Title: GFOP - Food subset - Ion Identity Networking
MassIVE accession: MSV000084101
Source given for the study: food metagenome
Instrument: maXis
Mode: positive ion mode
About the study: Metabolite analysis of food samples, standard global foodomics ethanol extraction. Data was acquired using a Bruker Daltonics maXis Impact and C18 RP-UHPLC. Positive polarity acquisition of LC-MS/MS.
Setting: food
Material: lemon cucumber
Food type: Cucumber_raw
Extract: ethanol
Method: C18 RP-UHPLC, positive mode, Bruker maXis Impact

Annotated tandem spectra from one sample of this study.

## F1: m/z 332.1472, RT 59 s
149.059:100[C9H9O2+ (*CCOC(=O)c1ccccc1)] 105.034:27[C7H5O+ benzoyl] 150.065:12 106.038:4
ID: Best structure, with high confidence: Diethylene glycol dibenzoate, O=C(OCCOCCOC(=O)c1ccccc1)c1ccccc1 (C18H18O5, [M+NH4]+). Likely class: Benzene and substituted derivatives.
Ranked candidates for C18H18O5 [M+NH4]+: Diethylene glycol dibenzoate, O=C(OCCOCCOC(=O)c1ccccc1)c1ccccc1: 0.97 | other: 0.03

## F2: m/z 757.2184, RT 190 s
313.071:100[C17H13O6+] 475.123:96[C23H23O11+] 595.166:79[C27H31O15+] 577.155:72[C27H29O14+] 337.070:49[C19H13O6+] 397.091:48[C21H17O8+] 415.102:44[C21H19O9+] 559.144:32[C27H27O13+] 529.133:30[C26H25O12+] 499.123:29[C25H23O11+] 379.081:28[C21H15O7+] 596.170:24 476.127:22 283.060:22[C16H11O5+] 367.081:20[C20H15O7+] 578.158:20 314.073:17 445.114:17[C22H21O10+]
ID: Composition C33H41O20+; not identified further.

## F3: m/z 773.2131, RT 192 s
329.066:100[C17H13O7+] 491.118:50[C23H23O12+] 431.098:44[C21H19O10+] 353.066:42[C19H13O7+] 611.161:40[C27H31O16+] 413.088:40[C21H17O9+] 593.151:38[C27H29O15+] 395.077:25[C21H15O8+] 383.077:22[C20H15O8+] 299.055:22[C16H11O6+] 330.069:16 575.139:16[C27H27O14+] 545.128:15[C26H25O13+] 612.163:13 594.154:13 515.120:12[C25H23O12+] 492.121:11 432.103:11
ID: Ion C33H41O21+, likely [M+H]+ of C33H40O21; structure open.

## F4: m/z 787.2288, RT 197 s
343.082:100[C18H15O7+] 445.113:49[C22H21O10+] 427.102:39[C22H19O9+] 625.176:37[C28H33O16+] 367.082:35[C20H15O7+] 505.135:30[C24H25O12+] 607.163:25[C28H31O15+] 397.092:23[C21H17O8+] 409.093:22[C22H17O8+] 344.086:20 313.071:17[C17H13O6+] 626.180:15 463.124:13[C22H23O11+] 446.117:12 589.155:10[C28H29O14+] 506.138:10 428.105:10 608.167:9
ID: Ion C34H43O21+, likely [M+H]+ of C34H42O21; structure open.

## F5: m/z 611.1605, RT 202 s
329.066:100[C17H13O7+] 491.117:57[C23H23O12+] 299.055:47[C16H11O6+] 353.066:43[C19H13O7+] 395.074:41 461.108:40[C22H21O11+] 413.089:33 575.142:31 515.120:29[C25H23O12+ loss of C2H8O4] 593.148:23[C27H29O15+ loss of H2O] 330.070:19 545.133:18 557.129:12[C27H25O13+ loss of 3 H2O] 611.153:12[precursor] 396.080:11 383.074:11 365.067:10 300.058:10
ID: Composition C27H31O16+; not identified further.

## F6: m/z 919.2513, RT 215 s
147.044:100[C9H7O2+] 491.118:80[C23H23O12+] 611.161:70[C27H31O16+] 593.150:60[C27H29O15+] 919.251:32[precursor] 575.140:23[C27H27O14+] 515.119:22[C25H23O12+] 612.165:21 492.122:21 594.153:18 545.130:16[C26H25O13+] 309.096:16[C15H17O7+] 291.086:15[C15H15O6+] 329.065:11[C17H13O7+] 148.047:10 461.109:9[C22H21O11+] 557.129:9[C27H25O13+] 576.145:7
ID: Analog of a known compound (COc1cc(-c2cc(=O)c3c(O)c(C4OC(CO)C(O)C(OC5OC(CO)C(O)C(O)C5OC5OC(CO)C(O)C(O)C5O)C4OC(=O)C=Cc4ccc(O)cc4)c(O)cc3o2)ccc1O); mass difference -14.0157, -CH2. So [M+H]+ of C42H46O23. Likely change: one CH2 fewer (demethylated form or lower homolog). The link is tentative.

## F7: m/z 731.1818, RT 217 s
329.066:100[C17H13O7+] 353.065:38[C19H13O7+] 121.028:37[C7H5O2+] 431.098:37[C21H19O10+] 449.107:31[C21H21O11+] 413.087:28[C21H17O9+] 383.076:25[C20H15O8+] 299.055:23[C16H11O6+] 395.077:18[C21H15O8+] 265.072:17 330.067:15 450.115:9 432.102:9 139.041:8 354.069:7 414.092:7 283.083:6 122.032:6
ID: Ion C34H35O18+, likely [M+H]+ of C34H34O18; structure open.

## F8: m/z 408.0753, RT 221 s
153.017:100[C7H5O4+] 286.046:41[C15H10O6+•] 319.028:40[C15H11O6S+ loss of C3H7NO2] 259.007:18 231.011:17[C12H7O3S+] 291.031:16[C14H11O5S+] 301.015:14 345.045:11 154.018:10 258.047:8 179.034:8[C9H7O4+] 287.048:8 292.041:8 167.016:7[C8H7O2S+] 285.045:6 257.041:6 320.032:6 391.047:6[C18H15O8S+ loss of NH3]
ID: Composition C18H18NO8S+; not identified further.

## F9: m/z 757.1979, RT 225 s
147.044:100[C9H7O2+] 329.065:67[C17H13O7+] 449.108:29[C21H21O11+] 431.098:29 353.066:29[C19H13O7+] 413.087:21[C21H17O9+] 299.055:16[C16H11O6+] 383.076:15[C20H15O8+] 395.076:14 330.068:13 291.087:12[C15H15O6+] 148.047:10 309.097:8[C15H17O7+] 450.111:7 432.101:7 354.069:5 414.090:5 757.197:4[precursor]
ID: Level 3: C36H36O18 | [M+H]+ | Isoorientin-2''-O-(6'''-(E)-P-coumaroyl)-glucoside or isomer | O=C(C=Cc1ccc(O)cc1)OCC1OC(OC2C(c3c(O)cc4oc(-c5ccc(O)c(O)c5)cc(=O)c4c3O)OC(CO)C(O)C2O)C(O)C(O)C1O

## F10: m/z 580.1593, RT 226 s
153.018:100[C7H5O4+] 179.048:76 308.091:56 162.022:40[C5H8NO3S+] 233.057:31 130.051:10[C5H8NO3+] 273.074:9 291.065:8 245.059:7 154.022:7 76.022:6[C2H6NS+] 309.094:6 180.051:5 144.013:4 234.059:4 116.016:3 164.018:3 215.049:3
ID: Composition C25H30N3O11S+; not identified further.

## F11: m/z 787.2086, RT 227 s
177.054:100[C10H9O3+] 329.066:52[C17H13O7+] 449.109:25[C21H21O11+] 431.098:22[C21H19O10+] 353.066:17[C19H13O7+] 413.086:16[C21H17O9+] 178.058:13 299.055:12[C16H11O6+] 339.107:11[C16H19O8+] 321.096:10[C16H17O7+] 330.069:9 383.076:9[C20H15O8+] 395.076:9[C21H15O8+] 145.029:8[C9H5O2+] 147.043:6 450.113:6 354.069:5 432.100:5
ID: [M+H]+ of C37H38O19: COc1cc(C=CC(=O)OCC2OC(OC3C(c4c(O)cc5oc(-c6ccc(O)c(O)c6)cc(=O)c5c4O)OC(CO)C(O)C3O)C(O)C(O)C2O)ccc1O, or an isomer much like it.
Ranked candidates for C37H38O19 [M+H]+: COc1cc(C=CC(=O)OCC2OC(OC3C(c4c(O)cc5oc(-c6ccc(O)c(O)c6)cc(=O)c5c4O)OC(CO)C(O)C3O)C(O)C(O)C2O)ccc1O: 0.19 | 7-O-(6-feruoylglucosyl)isoorientin, COc1cc(C=CC(=O)OCC2OC(Oc3cc4oc(-c5ccc(O)c(O)c5)cc(=O)c4c(O)c3C3OC(CO)C(O)C(O)C3O)C(O)C(O)C2O)ccc1O: 0.08 | other: 0.73

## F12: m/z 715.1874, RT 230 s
313.071:100[C17H13O6+] 337.071:39[C19H13O6+] 415.104:38[C21H19O9+] 121.029:35[C7H5O2+] 433.114:32[C21H21O10+] 397.094:25 283.062:22 379.080:18[C21H15O7+] 367.079:17 314.072:16 265.074:12 338.078:8 416.107:7 398.098:7 434.120:7 139.039:6[C7H7O3+] 349.074:5 368.084:5
ID: Ion C34H35O17+, likely [M+H]+ of C34H34O17; structure open.
Ranked candidates for C34H34O17 [M+H]+: O=C(OCC1OC(OC2C(c3c(O)cc4oc(-c5ccc(O)cc5)cc(=O)c4c3O)OC(CO)C(O)C2O)C(O)C(O)C1O)c1ccc(O)cc1 (in silico): 0.15 | O=C(OCC1OC(Oc2cc3oc(-c4ccc(O)cc4)cc(=O)c3c(O)c2C2OC(CO)C(O)C(O)C2O)C(O)C(O)C1O)c1ccc(O)cc1 (in silico): 0.06 | other: 0.79

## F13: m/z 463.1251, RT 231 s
343.081:100[C18H15O7+] 313.072:83[C17H13O6+] 367.078:26 344.085:21 314.074:19 427.104:18 301.070:17[C16H13O6+] 353.104:17 409.092:16[C22H17O8+ loss of 3 H2O] 391.082:15[C22H15O7+ loss of H8O4] 303.052:14 379.082:14[C21H15O7+ loss of CH8O4] 339.089:11 325.071:9[C18H13O6+] 445.112:8[C22H21O10+ loss of H2O] 147.042:8 299.055:7[C16H11O6+] 397.087:7
ID: Composition C22H23O11+; not identified further. Likely class: Flavonoids.

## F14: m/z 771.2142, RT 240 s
147.044:100[C9H7O2+] 177.054:85[C10H9O3+] 343.081:72[C18H15O7+] 313.071:59[C17H13O6+] 367.080:40[C20H15O7+] 463.124:34[C22H23O11+] 445.113:30[C22H21O10+] 397.092:27[C21H17O8+] 427.102:25[C22H19O9+] 433.113:24[C21H21O10+] 415.102:21[C21H19O9+] 337.070:17[C19H13O6+] 291.087:15[C15H15O6+] 344.082:14 409.092:14[C22H17O8+] 379.082:12[C21H15O7+] 148.047:11 178.058:10
ID: Composition C37H39O18+; not identified further. Likely class: Flavonoids.

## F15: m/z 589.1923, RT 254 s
137.060:100[C8H9O2+] 175.075:65[C11H11O2+] 323.128:41[C20H19O4+] 291.099:30 292.108:24[C19H16O3+•] 199.076:23[C13H11O2+] 311.128:20[C19H19O4+] 127.039:19[C6H7O3+] 161.059:17[C10H9O2+] 163.073:15 279.101:13[C18H15O3+] 138.062:12 259.073:12 324.131:11 251.106:11[C17H15O2+] 159.028:10[C6H7O5+] 231.080:10[C17H11O+] 176.078:10
ID: Composition C29H33O13+; not identified further.

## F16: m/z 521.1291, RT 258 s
273.076:100[C15H13O5+] 153.018:44[C7H5O4+] 274.079:21 147.043:6[C9H7O2+] 171.028:4[C7H7O5+] 154.021:4 275.081:2 347.043:2
ID: Composition C24H25O13+; not identified further.

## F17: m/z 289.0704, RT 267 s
153.018:100[C7H5O4+] 163.039:46[C9H7O3+] 135.044:14[C8H7O2+] 289.069:11[precursor] 145.028:9[C9H5O2+] 154.022:7 123.043:4[C7H7O2+] 117.034:4[C8H5O+] 164.043:4 179.032:3 107.050:3[C7H7O+] 111.044:2[C6H7O2+]
ID: [M+H]+ of Eriodictyol (C15H12O6); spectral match. O=C1CC(c2ccc(O)c(O)c2)Oc2cc(O)cc(O)c21 The isomer O=C1c2cc(O)cc(O)c2OCC1c1ccc(O)c(O)c1 fits about as well.

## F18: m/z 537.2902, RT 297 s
253.216:100[C16H29O2+] 217.195:47[C16H25+] 235.205:38[C16H27O+] 135.117:19[C10H15+] 254.219:18 271.228:16 151.112:14[C10H15O+] 236.207:13 127.040:12[C6H7O3+] 147.115:10 121.102:10[C9H13+] 95.087:9 153.126:8 149.134:8 161.133:8[C12H17+] 179.143:7[C12H19O+] 165.127:6[C11H17O+] 109.031:6
ID: Ion C25H45O12+, likely [M+H]+ of C25H44O12; structure open.

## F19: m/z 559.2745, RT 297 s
559.273:100[precursor] 515.283:50[C24H44NaO10+ loss of CO2] 273.076:20[C15H13O5+] 311.218:14[C16H32NaO4+] 516.284:10 365.055:10 473.273:9 347.037:8 274.075:5
ID: Ion C25H44NaO12+, likely [M+Na]+ of C25H44O12; structure open. Another ion of the same compound would help confirm this.

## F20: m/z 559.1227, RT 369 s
147.044:100[C9H7O2+] 300.997:64 178.998:62 299.054:59[C16H11O6+] 273.002:52 273.075:40[C15H13O5+] 197.008:39[C8H5O6+] 421.056:30[C22H13O9+] 319.007:23 153.018:13[C7H5O4+] 393.063:13 291.014:12[C13H7O8+] 259.059:12 165.018:12[C8H5O4+] 439.067:11[C22H15O10+] 302.001:11 148.047:10 300.061:10
ID: Ion C30H23O11+, likely [M+H]+ of C30H22O11; structure open.

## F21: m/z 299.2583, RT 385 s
109.101:100[C8H13+] 95.085:76[C7H11+] 93.071:72[C7H9+] 121.100:71 284.291:60 133.101:55[C10H13+] 81.071:52[C6H9+] 135.117:51[C10H15+] 235.206:41[C16H27O+ loss of C2H8O2] 147.116:38[C11H15+] 106.086:30 107.086:28[C8H11+] 88.076:28 125.099:26 280.260:25 123.118:24[C9H15+] 105.073:23 119.085:22[C9H11+]
ID: Composition C18H35O3+; not identified further.

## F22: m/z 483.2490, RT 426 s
148.997:100[C2H7NaO4P+] 335.257:77 483.250:42[precursor] 336.261:13 375.255:9 107.088:8 109.103:7 121.100:7[C9H13+] 313.272:6[C19H37O3+] 357.245:6 119.087:6 223.035:6 95.086:6[C7H11+] 335.187:5 135.119:5 67.055:5
ID: Ion C23H41NaO7P+, likely [M+Na]+ of C23H41O7P; structure open. Likely class: Glycerophospholipids.
Ranked candidates for C23H41O7P [M+Na]+: CCC=CCC=CCC=CCCCCCCCC(=O)OCC(O)COP(=O)(O)OCC: 0.43 | CCC=CCC=CCC=CCCCCCCCC(=O)OC(CO)COP(=O)(O)OCC (in silico): 0.03 | other: 0.54

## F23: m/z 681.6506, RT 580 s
381.385:100[C24H49N2O+] 645.630:77[C42H81N2O2+ loss of 2 H2O] 365.137:47 646.633:28 382.389:21 337.101:21 364.358:20[C24H46NO+] 366.140:17 553.383:11 663.637:9[C42H83N2O3+ loss of H2O] 679.385:6 554.394:6 365.363:6 100.110:5 338.092:4 383.391:4 647.641:4 557.371:4
ID: Ion C42H85N2O4+, likely [M+H]+ of C42H84N2O4; structure open. Likely class: Fatty Acyls.
Ranked candidates for C42H84N2O4 [M+H]+: CCCCCCC(O)CCCCCCCCCCC(=O)NCCCCCCNC(=O)CCCCCCCCCCC(O)CCCCCC: 0.51 | CCCCCCCCC(O)CCCCCCCCC(=O)NCCCCCCNC(=O)CCCCCCCCC(O)CCCCCCCC: 0.04 | other: 0.45

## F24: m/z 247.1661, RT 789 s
124.087:100[C6H10N3+] 150.974:37 148.087:36[C8H10N3+ loss of C4H9N3] 162.993:32 164.991:21 195.000:13 165.114:8[C8H13N4+ loss of C4H6N2] 107.061:8[C6H7N2+] 163.995:6 172.986:6 83.059:6[C4H7N2+] 148.979:5 160.963:5 174.987:5 122.072:4[C6H8N3+] 125.088:4 204.117:3 165.994:3
ID: Composition C12H19N6+; not identified further.
